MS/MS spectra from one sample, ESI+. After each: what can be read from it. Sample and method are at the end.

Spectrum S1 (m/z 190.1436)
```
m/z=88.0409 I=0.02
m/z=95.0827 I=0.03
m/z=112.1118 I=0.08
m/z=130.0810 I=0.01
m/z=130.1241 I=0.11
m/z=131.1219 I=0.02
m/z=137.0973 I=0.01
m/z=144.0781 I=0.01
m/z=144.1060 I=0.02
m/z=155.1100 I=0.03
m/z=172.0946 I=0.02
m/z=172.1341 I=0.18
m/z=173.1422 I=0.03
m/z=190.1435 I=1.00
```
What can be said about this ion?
Ion C9H20NO3+, likely [M+H]+ of C9H19NO3; structure open. Likely class: Carboxylic acids and derivatives. Retention 121 s.
Ranked candidates for C9H19NO3 [M+H]+: CCCCCC(O)C(N)CC(=O)O (in silico) (0.07) | CCCCC(O)CC(N)CC(=O)O (in silico) (0.03) | none of these (0.90)
Annotated peaks: 190.1435 precursor | 172.1341 C9H18NO2+ | 137.0973 C9H13O+ | 130.1241 C7H16NO+ | 112.1118 C7H14N+ | 88.0409 C3H6NO2+

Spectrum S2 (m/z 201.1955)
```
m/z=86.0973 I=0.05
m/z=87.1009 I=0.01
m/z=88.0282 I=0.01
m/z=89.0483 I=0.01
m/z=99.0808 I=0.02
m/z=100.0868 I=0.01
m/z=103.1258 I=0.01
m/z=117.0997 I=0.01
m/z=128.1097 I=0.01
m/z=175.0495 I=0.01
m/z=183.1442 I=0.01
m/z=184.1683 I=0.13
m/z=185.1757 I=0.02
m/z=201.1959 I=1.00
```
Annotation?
Ion C11H25N2O+, likely [M+H]+ of C11H24N2O; structure open. Retention 139 s.
Ranked candidates for C11H24N2O [M+H]+: N-(5-aminopentyl)-3-methylpentanamide, CCC(C)CC(=O)NCCCCCN (0.16) | N-(5-aminopentyl)-2,3-dimethylbutanamide, CC(C)C(C)C(=O)NCCCCCN (0.06) | none of these (0.78)
Annotated peaks: 201.1959 precursor | 184.1683 C11H22NO+ | 99.0808 C6H11O+ | 86.0973 C5H12N+

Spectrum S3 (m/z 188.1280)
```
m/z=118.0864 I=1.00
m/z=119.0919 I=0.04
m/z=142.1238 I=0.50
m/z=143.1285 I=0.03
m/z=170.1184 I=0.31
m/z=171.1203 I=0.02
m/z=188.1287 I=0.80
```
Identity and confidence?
Ion C9H18NO3+, likely [M+H]+ of C9H17NO3; structure open. Likely class: Carboxylic acids and derivatives. Retention 160 s.
Annotated peaks: 188.1287 precursor | 170.1184 C9H16NO2+ | 142.1238 C8H16NO+ | 118.0864 C5H12NO2+

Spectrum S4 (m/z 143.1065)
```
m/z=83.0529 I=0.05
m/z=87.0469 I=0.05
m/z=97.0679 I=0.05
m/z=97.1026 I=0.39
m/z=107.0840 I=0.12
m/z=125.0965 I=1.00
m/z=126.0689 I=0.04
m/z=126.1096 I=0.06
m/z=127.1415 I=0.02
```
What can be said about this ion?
The ion is C8H15O2+. Likely class: Lactones. Retention 161 s.
Annotated peaks: 125.0965 C8H13O+ | 107.0840 C8H11+ | 97.1026 C7H13+

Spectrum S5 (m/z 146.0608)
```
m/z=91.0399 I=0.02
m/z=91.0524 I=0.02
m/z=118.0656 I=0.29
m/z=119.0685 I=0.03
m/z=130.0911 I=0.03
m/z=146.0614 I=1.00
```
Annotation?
The ion is C9H8NO+. Retention 173 s.
Annotated peaks: 146.0614 precursor | 118.0656 C8H8N+ | 91.0524 C7H7+

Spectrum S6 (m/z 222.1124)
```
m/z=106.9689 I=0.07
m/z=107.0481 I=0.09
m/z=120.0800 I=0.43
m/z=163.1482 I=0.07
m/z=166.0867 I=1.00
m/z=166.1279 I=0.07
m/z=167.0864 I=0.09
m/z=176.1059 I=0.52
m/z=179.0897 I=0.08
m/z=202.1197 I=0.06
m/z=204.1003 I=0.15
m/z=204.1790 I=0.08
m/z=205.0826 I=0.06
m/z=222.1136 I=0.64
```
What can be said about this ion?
Ion C12H16NO3+, likely [M+H]+ of C12H15NO3; structure open. Retention 181 s.
Ranked candidates for C12H15NO3 [M+H]+: 3-phenyl-2-(propanoylamino)propanoic acid, CCC(=O)NC(Cc1ccccc1)C(=O)O (0.21) | none of these (0.79)
Annotated peaks: 222.1136 precursor | 204.1003 C12H14NO2+ | 176.1059 C11H14NO+ | 166.0867 C9H12NO2+ | 120.0800 C8H10N+ | 107.0481 C7H7O+

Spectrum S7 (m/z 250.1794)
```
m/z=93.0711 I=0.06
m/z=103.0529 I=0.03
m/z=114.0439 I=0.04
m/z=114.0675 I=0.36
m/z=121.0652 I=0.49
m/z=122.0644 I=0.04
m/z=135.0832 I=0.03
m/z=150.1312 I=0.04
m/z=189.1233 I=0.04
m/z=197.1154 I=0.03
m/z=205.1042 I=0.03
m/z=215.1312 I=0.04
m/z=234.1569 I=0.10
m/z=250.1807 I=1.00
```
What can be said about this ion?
The ion is C15H24NO2+. Retention 182 s.
Annotated peaks: 250.1807 precursor | 121.0652 C8H9O+ | 103.0529 C8H7+ | 93.0711 C7H9+

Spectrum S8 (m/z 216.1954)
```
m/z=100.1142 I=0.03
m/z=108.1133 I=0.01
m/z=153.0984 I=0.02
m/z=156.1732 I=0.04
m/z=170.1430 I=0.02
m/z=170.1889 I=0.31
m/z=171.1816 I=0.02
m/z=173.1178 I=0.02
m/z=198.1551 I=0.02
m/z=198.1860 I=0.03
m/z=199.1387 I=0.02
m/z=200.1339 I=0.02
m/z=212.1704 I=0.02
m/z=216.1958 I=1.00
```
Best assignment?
Ion C12H26NO2+, likely [M+H]+ of C12H25NO2; structure open. Likely class: Carboxylic acids and derivatives. Retention 183 s.
Annotated peaks: 216.1958 precursor | 198.1860 C12H24NO+ | 170.1889 C11H24N+ | 156.1732 C10H22N+

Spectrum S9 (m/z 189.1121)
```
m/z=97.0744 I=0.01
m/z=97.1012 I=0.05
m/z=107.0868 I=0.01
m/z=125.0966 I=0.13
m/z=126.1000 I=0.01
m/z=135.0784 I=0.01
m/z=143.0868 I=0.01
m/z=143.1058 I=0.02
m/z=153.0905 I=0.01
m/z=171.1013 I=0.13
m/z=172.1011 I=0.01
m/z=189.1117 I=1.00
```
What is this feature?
Level 2: Azelaic acid | C9H16O4 | [M+H]+ | O=C(O)CCCCCCCC(=O)O. (Lipids and lipid-like molecules > Fatty Acyls). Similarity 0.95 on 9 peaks. Retention 185 s.
Annotated peaks: 189.1117 precursor | 171.1013 C9H15O3+ | 153.0905 C9H13O2+ | 143.1058 C8H15O2+ | 125.0966 C8H13O+ | 107.0868 C8H11+ | 97.1012 C7H13+

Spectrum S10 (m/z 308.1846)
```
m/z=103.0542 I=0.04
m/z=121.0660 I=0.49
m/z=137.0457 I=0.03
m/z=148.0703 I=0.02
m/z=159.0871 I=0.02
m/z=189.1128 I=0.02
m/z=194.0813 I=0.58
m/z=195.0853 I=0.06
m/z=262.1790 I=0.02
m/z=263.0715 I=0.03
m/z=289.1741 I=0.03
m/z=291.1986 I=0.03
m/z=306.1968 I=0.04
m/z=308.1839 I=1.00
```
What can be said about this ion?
Ion C17H26NO4+, likely [M+H]+ of C17H25NO4; structure open. Likely class: Carboxylic acids and derivatives. Retention 186 s.
Ranked candidates for C17H25NO4 [M+H]+: CCCCCC(=O)CC(NCCc1ccc(O)cc1)C(=O)O (in silico) (0.17) | none of these (0.83)
Annotated peaks: 308.1839 precursor | 194.0813 C10H12NO3+ | 189.1128 C9H17O4+ | 121.0660 C8H9O+ | 103.0542 C8H7+

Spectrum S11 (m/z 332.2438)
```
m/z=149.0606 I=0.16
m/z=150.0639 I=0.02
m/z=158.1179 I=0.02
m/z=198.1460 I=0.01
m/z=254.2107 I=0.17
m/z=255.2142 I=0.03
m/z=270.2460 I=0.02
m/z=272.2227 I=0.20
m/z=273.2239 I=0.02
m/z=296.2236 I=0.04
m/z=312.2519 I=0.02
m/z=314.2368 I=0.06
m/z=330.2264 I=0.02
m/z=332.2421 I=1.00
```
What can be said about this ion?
Ion C17H34NO5+, likely [M+H]+ of C17H33NO5; structure open. Retention 189 s.
Annotated peaks: 332.2421 precursor | 296.2236 C17H30NO3+ | 272.2227 C15H30NO3+ | 254.2107 C15H28NO2+ | 158.1179 C8H16NO2+ | 149.0606 C9H9O2+

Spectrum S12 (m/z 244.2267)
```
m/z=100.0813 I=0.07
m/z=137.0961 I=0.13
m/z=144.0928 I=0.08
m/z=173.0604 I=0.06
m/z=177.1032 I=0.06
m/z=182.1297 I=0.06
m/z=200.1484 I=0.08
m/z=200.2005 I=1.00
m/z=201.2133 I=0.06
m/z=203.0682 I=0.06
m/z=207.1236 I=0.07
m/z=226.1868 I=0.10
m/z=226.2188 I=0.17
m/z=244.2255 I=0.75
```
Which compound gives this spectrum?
The ion is C14H30NO2+. Retention 203 s.
Annotated peaks: 244.2255 precursor | 226.2188 C14H28NO+ | 200.2005 C12H26NO+

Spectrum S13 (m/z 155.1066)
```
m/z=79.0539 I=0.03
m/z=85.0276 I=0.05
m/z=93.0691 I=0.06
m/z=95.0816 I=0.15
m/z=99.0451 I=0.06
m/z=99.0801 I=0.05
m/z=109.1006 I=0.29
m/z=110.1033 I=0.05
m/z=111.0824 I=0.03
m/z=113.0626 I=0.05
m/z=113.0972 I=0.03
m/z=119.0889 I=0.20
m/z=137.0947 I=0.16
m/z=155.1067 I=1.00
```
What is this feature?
Ion C9H15O2+, likely [M+H]+ of C9H14O2; structure open. Likely class: Lactones. Retention 212 s.
Ranked candidates for C9H14O2 [M+H]+: Octahydrocoumarin, trans-(-)-, O=C1CCC2CCCCC2O1 (0.17) | 5-pent-1-enyloxolan-2-one, CCCC=CC1CCC(=O)O1 (0.17) | 5-(3-methylbut-1-enyl)oxolan-2-one, CC(C)C=CC1CCC(=O)O1 (0.05) | 5-(2,2-dimethylcyclopropyl)oxolan-2-one, CC1(C)CC1C1CCC(=O)O1 (0.03) | none of these (0.58)
Annotated peaks: 155.1067 precursor | 137.0947 C9H13O+ | 113.0972 C7H13O+ | 109.1006 C8H13+ | 99.0801 C6H11O+ | 99.0451 C5H7O2+ | 93.0691 C7H9+ | 85.0276 C4H5O2+ | 79.0539 C6H7+

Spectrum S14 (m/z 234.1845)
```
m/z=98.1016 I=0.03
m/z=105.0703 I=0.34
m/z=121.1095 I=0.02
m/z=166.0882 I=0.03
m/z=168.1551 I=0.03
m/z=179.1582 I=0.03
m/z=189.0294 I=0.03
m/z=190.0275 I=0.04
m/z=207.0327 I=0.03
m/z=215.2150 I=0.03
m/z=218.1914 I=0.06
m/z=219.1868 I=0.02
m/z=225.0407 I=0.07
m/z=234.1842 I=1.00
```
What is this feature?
The ion is C15H24NO+. Retention 216 s.
Annotated peaks: 234.1842 precursor | 105.0703 C8H9+

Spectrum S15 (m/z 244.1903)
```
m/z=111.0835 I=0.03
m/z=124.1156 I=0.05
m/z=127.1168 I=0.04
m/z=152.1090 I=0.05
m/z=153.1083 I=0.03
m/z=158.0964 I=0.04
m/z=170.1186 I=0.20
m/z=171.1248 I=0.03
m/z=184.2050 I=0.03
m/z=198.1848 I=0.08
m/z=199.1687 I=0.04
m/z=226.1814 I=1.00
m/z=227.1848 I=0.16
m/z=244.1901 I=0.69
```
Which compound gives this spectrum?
Ion C13H26NO3+, likely [M+H]+ of C13H25NO3; structure open. Likely class: Fatty Acyls. Retention 225 s.
Ranked candidates for C13H25NO3 [M+H]+: 9-(butylamino)-9-oxononanoic acid, CCCCNC(=O)CCCCCCCC(=O)O (0.31) | CC(C)CNC(=O)CCCCCCCC(=O)O (in silico) (0.12) | none of these (0.57)
Annotated peaks: 244.1901 precursor | 226.1814 C13H24NO2+ | 198.1848 C12H24NO+ | 170.1186 C9H16NO2+

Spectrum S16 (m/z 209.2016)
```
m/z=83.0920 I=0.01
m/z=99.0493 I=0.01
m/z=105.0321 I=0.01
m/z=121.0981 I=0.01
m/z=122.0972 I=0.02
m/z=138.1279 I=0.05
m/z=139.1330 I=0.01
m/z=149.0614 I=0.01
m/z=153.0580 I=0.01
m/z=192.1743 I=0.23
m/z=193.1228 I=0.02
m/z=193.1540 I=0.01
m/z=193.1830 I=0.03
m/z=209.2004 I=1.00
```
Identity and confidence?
The ion is C13H25N2+. Retention 230 s.
Annotated peaks: 209.2004 precursor | 192.1743 C13H22N+ | 138.1279 C9H16N+ | 122.0972 C8H12N+

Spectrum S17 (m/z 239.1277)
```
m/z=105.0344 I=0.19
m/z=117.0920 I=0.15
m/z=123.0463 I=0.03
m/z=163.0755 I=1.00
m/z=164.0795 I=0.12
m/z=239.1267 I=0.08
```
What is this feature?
Ion C13H19O4+, likely [M+H]+ of C13H18O4; structure open. Likely class: Benzene and substituted derivatives. Retention 245 s.
Ranked candidates for C13H18O4 [M+H]+: 1-(2-hydroxypropoxy)propan-2-yl benzoate, CC(O)COCC(C)OC(=O)c1ccccc1 (0.30) | 3-(3-hydroxypropoxy)propyl benzoate, O=C(OCCCOCCCO)c1ccccc1 (0.12) | 2-(2-hydroxypropoxy)propyl benzoate, CC(O)COC(C)COC(=O)c1ccccc1 (0.06) | 1-(1-hydroxypropan-2-yloxy)propan-2-yl benzoate, CC(CO)OCC(C)OC(=O)c1ccccc1 (0.06) | 2-(1-hydroxypropan-2-yloxy)propyl benzoate, CC(CO)OC(C)COC(=O)c1ccccc1 (0.03) | none of these (0.43)
Annotated peaks: 239.1267 precursor | 163.0755 C10H11O2+ | 117.0920 C6H13O2+ | 105.0344 C7H5O+

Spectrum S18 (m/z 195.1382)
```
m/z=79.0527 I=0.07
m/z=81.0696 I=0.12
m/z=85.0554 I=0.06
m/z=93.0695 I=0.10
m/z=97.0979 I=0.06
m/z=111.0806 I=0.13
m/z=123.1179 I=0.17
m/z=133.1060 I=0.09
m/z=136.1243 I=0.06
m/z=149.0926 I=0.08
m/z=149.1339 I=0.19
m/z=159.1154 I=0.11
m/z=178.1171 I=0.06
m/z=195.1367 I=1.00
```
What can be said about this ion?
The ion is C12H19O2+. Retention 252 s.
Annotated peaks: 195.1367 precursor | 159.1154 C12H15+ | 149.1339 C11H17+ | 123.1179 C9H15+ | 111.0806 C7H11O+ | 93.0695 C7H9+ | 81.0696 C6H9+ | 79.0527 C6H7+

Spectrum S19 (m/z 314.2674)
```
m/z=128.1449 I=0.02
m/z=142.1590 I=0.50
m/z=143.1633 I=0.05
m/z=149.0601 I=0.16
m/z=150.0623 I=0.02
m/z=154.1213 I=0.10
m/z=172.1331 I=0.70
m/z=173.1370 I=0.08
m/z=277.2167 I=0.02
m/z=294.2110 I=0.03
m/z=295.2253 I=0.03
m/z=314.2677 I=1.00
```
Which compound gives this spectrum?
The ion is C18H36NO3+. Retention 255 s.
Annotated peaks: 314.2677 precursor | 172.1331 C9H18NO2+ | 154.1213 C9H16NO+ | 142.1590 C9H20N+

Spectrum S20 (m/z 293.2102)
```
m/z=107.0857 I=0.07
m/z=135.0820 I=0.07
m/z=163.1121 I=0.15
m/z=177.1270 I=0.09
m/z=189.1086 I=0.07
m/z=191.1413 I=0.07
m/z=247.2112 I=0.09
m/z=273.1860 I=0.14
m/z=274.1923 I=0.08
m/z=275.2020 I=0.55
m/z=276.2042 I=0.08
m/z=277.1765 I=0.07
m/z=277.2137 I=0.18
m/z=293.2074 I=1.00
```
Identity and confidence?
The ion is C18H29O3+. Retention 255 s.
Annotated peaks: 277.1765 C17H25O3+ | 275.2020 C18H27O2+ | 191.1413 C13H19O+ | 177.1270 C12H17O+ | 163.1121 C11H15O+ | 135.0820 C9H11O+ | 107.0857 C8H11+

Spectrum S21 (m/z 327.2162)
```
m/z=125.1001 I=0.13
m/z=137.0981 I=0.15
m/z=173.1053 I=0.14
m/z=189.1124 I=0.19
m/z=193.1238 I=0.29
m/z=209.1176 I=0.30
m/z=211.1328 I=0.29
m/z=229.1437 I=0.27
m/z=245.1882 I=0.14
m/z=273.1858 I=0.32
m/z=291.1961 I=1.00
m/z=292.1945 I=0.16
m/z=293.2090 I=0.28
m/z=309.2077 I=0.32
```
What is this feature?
Ion formula probably C18H31O5+. Retention 260 s.
Annotated peaks: 309.2077 C18H29O4+ | 291.1961 C18H27O3+ | 273.1858 C18H25O2+ | 245.1882 C17H25O+ | 229.1437 C12H21O4+ | 211.1328 C12H19O3+ | 209.1176 C12H17O3+ | 193.1238 C12H17O2+ | 189.1124 C9H17O4+

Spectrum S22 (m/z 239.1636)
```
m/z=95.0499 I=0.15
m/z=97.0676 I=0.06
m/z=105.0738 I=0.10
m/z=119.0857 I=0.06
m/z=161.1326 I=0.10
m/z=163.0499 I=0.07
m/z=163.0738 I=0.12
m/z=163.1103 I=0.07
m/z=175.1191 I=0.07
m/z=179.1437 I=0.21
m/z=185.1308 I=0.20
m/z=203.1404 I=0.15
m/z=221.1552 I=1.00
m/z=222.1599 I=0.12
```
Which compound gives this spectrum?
The ion is C14H23O3+. Retention 280 s.
Annotated peaks: 221.1552 C14H21O2+ | 185.1308 C14H17+ | 179.1437 C12H19O+ | 163.1103 C11H15O+ | 161.1326 C12H17+ | 119.0857 C9H11+ | 95.0499 C6H7O+

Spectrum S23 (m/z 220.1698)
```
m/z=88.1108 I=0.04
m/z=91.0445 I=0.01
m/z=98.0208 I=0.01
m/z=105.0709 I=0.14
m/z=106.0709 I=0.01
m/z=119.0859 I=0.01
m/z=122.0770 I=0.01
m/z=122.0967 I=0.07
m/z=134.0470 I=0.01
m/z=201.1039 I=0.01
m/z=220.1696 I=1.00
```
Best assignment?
Ion C14H22NO+, likely [M+H]+ of C14H21NO; structure open. Retention 282 s.
Annotated peaks: 220.1696 precursor | 122.0967 C8H12N+ | 119.0859 C9H11+ | 105.0709 C8H9+ | 88.1108 C5H14N+

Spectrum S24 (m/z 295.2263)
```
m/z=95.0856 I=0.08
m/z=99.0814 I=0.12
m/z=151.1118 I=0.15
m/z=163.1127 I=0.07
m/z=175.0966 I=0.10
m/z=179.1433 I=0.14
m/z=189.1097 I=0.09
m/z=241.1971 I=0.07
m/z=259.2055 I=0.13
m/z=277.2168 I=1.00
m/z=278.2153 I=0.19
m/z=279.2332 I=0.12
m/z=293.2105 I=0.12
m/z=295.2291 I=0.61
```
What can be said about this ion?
Ion C18H31O3+, likely [M+H]+ of C18H30O3; structure open. Retention 284 s.
Annotated peaks: 295.2291 precursor | 277.2168 C18H29O2+ | 259.2055 C18H27O+ | 241.1971 C18H25+ | 179.1433 C12H19O+ | 163.1127 C11H15O+ | 151.1118 C10H15O+ | 99.0814 C6H11O+ | 95.0856 C7H11+

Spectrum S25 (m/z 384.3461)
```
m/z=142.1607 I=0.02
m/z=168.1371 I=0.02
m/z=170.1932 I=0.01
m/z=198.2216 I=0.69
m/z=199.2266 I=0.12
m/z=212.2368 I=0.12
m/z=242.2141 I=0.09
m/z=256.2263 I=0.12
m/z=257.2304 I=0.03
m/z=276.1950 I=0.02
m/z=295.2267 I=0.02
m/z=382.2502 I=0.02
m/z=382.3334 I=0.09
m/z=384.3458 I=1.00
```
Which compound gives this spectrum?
The ion is C23H46NO3+. Retention 302 s.
Annotated peaks: 384.3458 precursor | 256.2263 C15H30NO2+ | 242.2141 C14H28NO2+ | 212.2368 C14H30N+ | 198.2216 C13H28N+

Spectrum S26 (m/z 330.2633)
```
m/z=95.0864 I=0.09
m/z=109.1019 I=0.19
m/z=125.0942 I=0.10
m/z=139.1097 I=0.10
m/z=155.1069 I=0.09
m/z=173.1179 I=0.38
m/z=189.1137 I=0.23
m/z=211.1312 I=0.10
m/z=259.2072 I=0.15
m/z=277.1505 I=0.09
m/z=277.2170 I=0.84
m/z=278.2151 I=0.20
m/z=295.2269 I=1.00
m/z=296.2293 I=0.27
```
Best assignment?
Ion C18H36NO4+, likely [M+NH4]+ of C18H32O4; structure open. Retention 305 s.
Annotated peaks: 295.2269 C18H31O3+ | 277.2170 C18H29O2+ | 259.2072 C18H27O+ | 189.1137 C9H17O4+ | 173.1179 C9H17O3+ | 155.1069 C9H15O2+ | 125.0942 C8H13O+ | 109.1019 C8H13+ | 95.0864 C7H11+

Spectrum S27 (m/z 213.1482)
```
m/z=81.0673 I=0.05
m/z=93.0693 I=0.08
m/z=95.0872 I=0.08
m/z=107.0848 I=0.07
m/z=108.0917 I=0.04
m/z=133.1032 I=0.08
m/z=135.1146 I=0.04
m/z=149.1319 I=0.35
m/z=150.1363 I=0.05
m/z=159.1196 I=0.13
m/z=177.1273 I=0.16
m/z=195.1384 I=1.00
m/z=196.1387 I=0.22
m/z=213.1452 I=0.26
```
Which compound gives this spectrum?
Ion C12H21O3+, likely [M+H]+ of C12H20O3; structure open. Retention 310 s.
Ranked candidates: Dodecanedioic acid, O=C(O)CCCCCCCCCCC(=O)O as [M+H-H2O]+ (0.17) | oxacyclotridecane-2,9-dione, O=C1CCCCCCC(=O)OCCCC1 as [M+H]+ (0.05) | none of these (0.78)
Annotated peaks: 195.1384 C12H19O2+ | 177.1273 C12H17O+ | 149.1319 C11H17+ | 107.0848 C8H11+ | 95.0872 C7H11+ | 93.0693 C7H9+

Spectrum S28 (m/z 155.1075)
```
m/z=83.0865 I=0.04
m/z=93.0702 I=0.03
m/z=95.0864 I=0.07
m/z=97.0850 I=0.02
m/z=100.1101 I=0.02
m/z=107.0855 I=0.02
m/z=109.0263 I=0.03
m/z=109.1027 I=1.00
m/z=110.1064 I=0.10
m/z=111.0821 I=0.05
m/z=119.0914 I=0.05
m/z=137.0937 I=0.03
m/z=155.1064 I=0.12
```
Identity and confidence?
Ion C9H15O2+, likely [M+H]+ of C9H14O2; structure open. Retention 314 s.
Ranked candidates for C9H14O2 [M+H]+: 2-nonen-4-olide, CCCCCC1C=CC(=O)O1 (0.43) | 2-butan-2-yl-2,3-dihydropyran-6-one, CCC(C)C1CC=CC(=O)O1 (0.05) | 2-butyl-3-methyl-2H-furan-5-one, CCCCC1OC(=O)C=C1C (0.03) | none of these (0.49)
Annotated peaks: 155.1064 precursor | 111.0821 C7H11O+ | 109.1027 C8H13+ | 95.0864 C7H11+

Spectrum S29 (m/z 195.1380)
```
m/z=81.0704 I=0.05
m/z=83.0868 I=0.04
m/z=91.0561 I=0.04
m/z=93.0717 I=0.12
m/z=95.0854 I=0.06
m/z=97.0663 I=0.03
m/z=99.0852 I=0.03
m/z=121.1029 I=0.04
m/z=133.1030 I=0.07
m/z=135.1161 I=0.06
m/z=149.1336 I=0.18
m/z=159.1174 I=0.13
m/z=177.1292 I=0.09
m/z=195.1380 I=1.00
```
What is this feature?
The ion is C12H19O2+. Retention 320 s.
Annotated peaks: 195.1380 precursor | 177.1292 C12H17O+ | 159.1174 C12H15+ | 149.1336 C11H17+ | 135.1161 C10H15+ | 133.1030 C10H13+ | 121.1029 C9H13+ | 97.0663 C6H9O+ | 95.0854 C7H11+ | 93.0717 C7H9+ | 83.0868 C6H11+ | 81.0704 C6H9+

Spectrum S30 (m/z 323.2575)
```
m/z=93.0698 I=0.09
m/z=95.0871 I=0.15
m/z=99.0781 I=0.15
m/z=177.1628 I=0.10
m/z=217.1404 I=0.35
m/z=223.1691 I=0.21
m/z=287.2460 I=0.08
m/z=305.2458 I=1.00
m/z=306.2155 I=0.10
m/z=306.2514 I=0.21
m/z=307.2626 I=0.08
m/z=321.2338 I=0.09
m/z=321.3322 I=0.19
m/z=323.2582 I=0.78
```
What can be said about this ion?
The ion is C20H35O3+. Retention 349 s.
Annotated peaks: 323.2582 precursor | 305.2458 C20H33O2+ | 223.1691 C14H23O2+ | 177.1628 C13H21+ | 95.0871 C7H11+ | 93.0698 C7H9+

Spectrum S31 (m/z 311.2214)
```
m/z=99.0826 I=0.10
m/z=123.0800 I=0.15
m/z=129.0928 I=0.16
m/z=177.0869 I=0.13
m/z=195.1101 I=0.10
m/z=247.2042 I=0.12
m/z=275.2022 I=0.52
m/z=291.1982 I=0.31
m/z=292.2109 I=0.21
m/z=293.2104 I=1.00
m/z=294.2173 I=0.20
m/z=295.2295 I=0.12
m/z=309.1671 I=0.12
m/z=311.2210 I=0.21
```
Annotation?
The ion is C18H31O4+. Retention 350 s.
Annotated peaks: 311.2210 precursor | 293.2104 C18H29O3+ | 275.2022 C18H27O2+ | 247.2042 C17H27O+ | 129.0928 C7H13O2+ | 123.0800 C8H11O+

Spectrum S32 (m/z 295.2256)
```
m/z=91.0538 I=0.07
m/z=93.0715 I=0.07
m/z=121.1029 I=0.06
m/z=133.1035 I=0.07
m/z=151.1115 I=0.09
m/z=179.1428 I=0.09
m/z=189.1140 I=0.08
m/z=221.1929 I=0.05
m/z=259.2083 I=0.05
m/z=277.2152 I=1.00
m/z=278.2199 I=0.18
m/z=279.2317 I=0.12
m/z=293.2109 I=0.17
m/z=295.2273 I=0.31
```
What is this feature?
The ion is C18H31O3+. Likely class: Fatty Acyls. Retention 354 s.
Annotated peaks: 295.2273 precursor | 277.2152 C18H29O2+ | 259.2083 C18H27O+ | 179.1428 C12H19O+ | 151.1115 C10H15O+ | 121.1029 C9H13+ | 93.0715 C7H9+ | 91.0538 C7H7+

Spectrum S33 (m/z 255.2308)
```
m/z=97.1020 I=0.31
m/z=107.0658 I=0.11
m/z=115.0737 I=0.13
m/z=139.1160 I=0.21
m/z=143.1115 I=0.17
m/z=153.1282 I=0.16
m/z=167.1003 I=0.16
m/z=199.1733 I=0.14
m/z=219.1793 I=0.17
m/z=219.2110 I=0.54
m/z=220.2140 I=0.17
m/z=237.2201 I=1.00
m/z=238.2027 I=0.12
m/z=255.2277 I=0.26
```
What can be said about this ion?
The ion is C16H31O2+. Retention 357 s.
Annotated peaks: 237.2201 C16H29O+ | 219.2110 C16H27+ | 153.1282 C10H17O+ | 115.0737 C6H11O2+ | 97.1020 C7H13+

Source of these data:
Source given for the study: environmental samples
Mass spectrometer: maXis
Study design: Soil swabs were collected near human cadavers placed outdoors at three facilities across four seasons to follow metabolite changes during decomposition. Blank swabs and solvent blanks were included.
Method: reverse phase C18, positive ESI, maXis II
Setting: semi-arid steppe facility
Material: soil swab near human cadaver
Treatment: cadaver decomposition
Study: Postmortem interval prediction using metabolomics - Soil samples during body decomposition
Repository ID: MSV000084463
